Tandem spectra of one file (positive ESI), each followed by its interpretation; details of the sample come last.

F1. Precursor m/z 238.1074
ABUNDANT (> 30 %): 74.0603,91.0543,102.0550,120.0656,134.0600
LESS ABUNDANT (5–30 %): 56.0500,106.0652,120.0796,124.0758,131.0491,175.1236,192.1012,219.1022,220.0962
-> Level 3: C12H15NO4 | [M+H]+ | CC(O)C(NC(=O)Cc1ccccc1)C(=O)O or isomer. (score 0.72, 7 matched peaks). tR 2.1 min.
Assigned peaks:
  220.0962 C12H14NO3+
  192.1012 C11H14NO2+
  120.0656 C4H10NO3+
  102.0550 C4H8NO2+
  91.0543 C7H7+
  74.0603 C3H8NO+
  56.0500 C3H6N+

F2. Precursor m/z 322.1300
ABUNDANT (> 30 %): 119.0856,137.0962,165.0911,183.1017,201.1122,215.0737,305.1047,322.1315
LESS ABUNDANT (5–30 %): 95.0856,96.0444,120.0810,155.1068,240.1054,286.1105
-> Ion C13H24NO6S+, likely [M+H]+ of C13H23NO6S; structure open. tR 2.2 min.
Assigned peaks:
  322.1315 precursor
  305.1047 C13H21O6S+
  286.1105 C13H20NO4S+
  240.1054 C12H18NO2S+
  215.0737 C10H15O3S+
  201.1122 C10H17O4+
  183.1017 C10H15O3+
  165.0911 C10H13O2+
  155.1068 C9H15O2+
  137.0962 C9H13O+
  120.0810 C8H10N+
  119.0856 C9H11+
  96.0444 C5H6NO+
  95.0856 C7H11+
Chance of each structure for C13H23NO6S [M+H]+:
  NC(CSC(CCCCCCC(=O)O)CC(=O)O)C(=O)O (in silico) 0.13
  none of these 0.87

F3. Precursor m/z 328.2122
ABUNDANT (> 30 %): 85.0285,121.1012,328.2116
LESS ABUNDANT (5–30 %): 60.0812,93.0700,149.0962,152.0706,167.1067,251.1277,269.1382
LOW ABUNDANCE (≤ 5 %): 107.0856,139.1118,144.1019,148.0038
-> [M+H]+ of CAR 10:2;O, C17H29NO5 (rule-based lipid annotation). tR 2.2 min.
Assigned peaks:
  328.2116 precursor
  269.1382 C14H21O5+
  251.1277 C14H19O4+
  167.1067 C10H15O2+
  152.0706 C8H10NO2+
  149.0962 C10H13O+
  121.1012 C9H13+
  107.0856 C8H11+
  93.0700 C7H9+
  85.0285 C4H5O2+
  60.0812 C3H10N+

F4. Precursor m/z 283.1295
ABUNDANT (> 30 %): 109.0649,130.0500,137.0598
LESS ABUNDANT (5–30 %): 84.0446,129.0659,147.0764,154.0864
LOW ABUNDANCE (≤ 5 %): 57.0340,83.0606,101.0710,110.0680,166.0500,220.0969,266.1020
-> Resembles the [M+H]+ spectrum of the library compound (CC=CC=CC(=O)NC(CCC(N)=O)C(=O)O, m/z 241.1183); the precursor differs by +C2H2O. Formula C13H18N2O5, [M+H]+. The scaffold is a hypothesis. tR 2.2 min.
Assigned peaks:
  266.1020 C13H16NO5+
  154.0864 C8H12NO2+
  147.0764 C5H11N2O3+
  137.0598 C8H9O2+
  130.0500 C5H8NO3+
  129.0659 C5H9N2O2+
  109.0649 C7H9O+
  101.0710 C4H9N2O+
  84.0446 C4H6NO+
  83.0606 C4H7N2+
  57.0340 C3H5O+

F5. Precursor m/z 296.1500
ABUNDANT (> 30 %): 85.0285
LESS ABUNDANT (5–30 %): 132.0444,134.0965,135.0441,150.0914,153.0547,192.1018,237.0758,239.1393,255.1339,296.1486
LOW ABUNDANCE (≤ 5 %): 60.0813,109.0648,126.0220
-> Ion formula C15H22NO5+; adduct and structure open. tR 2.2 min.
Assigned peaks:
  296.1486 precursor
  237.0758 C12H13O5+
  192.1018 C11H14NO2+
  153.0547 C8H9O3+
  150.0914 C9H12NO+
  135.0441 C8H7O2+
  134.0965 C9H12N+
  132.0444 C8H6NO+
  109.0648 C7H9O+
  85.0285 C4H5O2+
  60.0813 C3H10N+
Chance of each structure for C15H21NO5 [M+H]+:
  COc1ccc(C(=O)OC(CC(=O)[O-])C[N+](C)(C)C)cc1 (in silico) 0.10
  COc1cccc(C(=O)OC(CC(=O)[O-])C[N+](C)(C)C)c1 (in silico) 0.06
  none of these 0.84

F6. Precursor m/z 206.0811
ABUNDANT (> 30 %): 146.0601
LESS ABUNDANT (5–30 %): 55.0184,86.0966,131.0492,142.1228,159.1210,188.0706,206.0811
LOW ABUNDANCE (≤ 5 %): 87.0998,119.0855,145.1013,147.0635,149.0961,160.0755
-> Ion C11H12NO3+, likely [M+H]+ of C11H11NO3; structure open. tR 2.1 min.
Assigned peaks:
  206.0811 precursor
  188.0706 C11H10NO2+
  146.0601 C9H8NO+
  131.0492 C9H7O+
  55.0184 C3H3O+

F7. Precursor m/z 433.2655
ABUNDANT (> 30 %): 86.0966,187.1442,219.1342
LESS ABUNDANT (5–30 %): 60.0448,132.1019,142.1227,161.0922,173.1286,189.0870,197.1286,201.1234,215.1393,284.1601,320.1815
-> Ion C19H37N4O7+, likely [M+H]+ of C19H36N4O7; structure open. tR 2.1 min.
Assigned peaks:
  320.1815 C13H26N3O6+
  284.1601 C13H22N3O4+
  219.1342 C9H19N2O4+
  215.1393 C10H19N2O3+
  201.1234 C9H17N2O3+
  197.1286 C10H17N2O2+
  189.0870 C7H13N2O4+
  187.1442 C9H19N2O2+
  173.1286 C8H17N2O2+
  161.0922 C6H13N2O3+
  142.1227 C8H16NO+
  132.1019 C6H14NO2+
  86.0966 C5H12N+
  60.0448 C2H6NO+

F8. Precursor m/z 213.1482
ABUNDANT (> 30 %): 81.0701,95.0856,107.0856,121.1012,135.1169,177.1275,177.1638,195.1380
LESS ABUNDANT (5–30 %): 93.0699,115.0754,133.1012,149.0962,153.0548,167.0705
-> Ion formula C12H21O3+; adduct and structure open. tR 2.2 min.
Assigned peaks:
  195.1380 C12H19O2+
  177.1275 C12H17O+
  149.0962 C10H13O+
  135.1169 C10H15+
  133.1012 C10H13+
  121.1012 C9H13+
  115.0754 C6H11O2+
  107.0856 C8H11+
  95.0856 C7H11+
  93.0699 C7H9+
  81.0701 C6H9+

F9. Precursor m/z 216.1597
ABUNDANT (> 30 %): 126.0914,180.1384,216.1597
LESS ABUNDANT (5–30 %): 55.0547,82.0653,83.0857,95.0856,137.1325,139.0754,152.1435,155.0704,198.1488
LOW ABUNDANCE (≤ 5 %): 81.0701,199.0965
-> Ion formula C11H22NO3+; adduct and structure open. tR 2.2 min.
Assigned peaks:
  216.1597 precursor
  198.1488 C11H20NO2+
  180.1384 C11H18NO+
  152.1435 C10H18N+
  139.0754 C8H11O2+
  137.1325 C10H17+
  126.0914 C7H12NO+
  95.0856 C7H11+
  83.0857 C6H11+
  82.0653 C5H8N+
  81.0701 C6H9+
  55.0547 C4H7+

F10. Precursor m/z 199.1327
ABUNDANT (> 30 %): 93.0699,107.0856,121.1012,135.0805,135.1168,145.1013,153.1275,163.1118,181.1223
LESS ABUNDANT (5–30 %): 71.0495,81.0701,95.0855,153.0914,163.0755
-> Ion C11H19O3+, likely [M+H]+ of C11H18O3; structure open. tR 2.2 min.
Assigned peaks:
  181.1223 C11H17O2+
  163.1118 C11H15O+
  153.1275 C10H17O+
  153.0914 C9H13O2+
  145.1013 C11H13+
  135.1168 C10H15+
  135.0805 C9H11O+
  121.1012 C9H13+
  107.0856 C8H11+
  95.0855 C7H11+
  93.0699 C7H9+
  81.0701 C6H9+
  71.0495 C4H7O+

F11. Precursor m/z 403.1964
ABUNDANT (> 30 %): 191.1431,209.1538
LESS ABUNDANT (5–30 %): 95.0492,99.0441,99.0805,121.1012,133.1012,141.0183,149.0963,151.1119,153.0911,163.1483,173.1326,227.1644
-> Level 3: related to the [M+H]+ ion of a known compound, CC(=O)CCC1=C(C)C(OC2OC(CO)C(O)C(O)C2O)C(O)CC1(C)C, with +O -H2 (+13.9793 Da). Likely C19H30O9, observed as [M+H]+. Likely change: CH2 oxidized to a carbonyl. Treat the relationship as a lead only. tR 2.2 min.
Assigned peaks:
  227.1644 C13H23O3+
  209.1538 C13H21O2+
  191.1431 C13H19O+
  173.1326 C13H17+
  163.1483 C12H19+
  153.0911 C9H13O2+
  151.1119 C10H15O+
  149.0963 C10H13O+
  141.0183 C6H5O4+
  133.1012 C10H13+
  121.1012 C9H13+
  99.0805 C6H11O+
  95.0492 C6H7O+

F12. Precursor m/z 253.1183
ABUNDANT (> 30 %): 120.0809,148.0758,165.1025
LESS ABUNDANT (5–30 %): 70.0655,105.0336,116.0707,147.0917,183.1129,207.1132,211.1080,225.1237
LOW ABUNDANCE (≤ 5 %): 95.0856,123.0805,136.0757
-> Ion C12H17N2O4+, likely [M+H]+ of C12H16N2O4; structure open. tR 2.2 min.
Assigned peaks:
  225.1237 C11H17N2O3+
  211.1080 C10H15N2O3+
  207.1132 C11H15N2O2+
  183.1129 C9H15N2O2+
  165.1025 C9H13N2O+
  148.0758 C9H10NO+
  147.0917 C9H11N2+
  136.0757 C8H10NO+
  123.0805 C8H11O+
  120.0809 C8H10N+
  116.0707 C5H10NO2+
  105.0336 C7H5O+
  95.0856 C7H11+
  70.0655 C4H8N+
Chance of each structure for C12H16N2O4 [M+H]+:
  CC(=O)NC(CCCn1cccc1C=O)C(=O)O (in silico) 0.17
  none of these 0.83

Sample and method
Sample origin: Homo sapiens
Instrument: Q Exactive
Clinical group: healthy
Extract: methanol
Method: C18 positive ESI, Q Exactive
Material: urine
Title: Amerindians UrbanizationGradient
Tags: feces, urine, skin, urban
Repository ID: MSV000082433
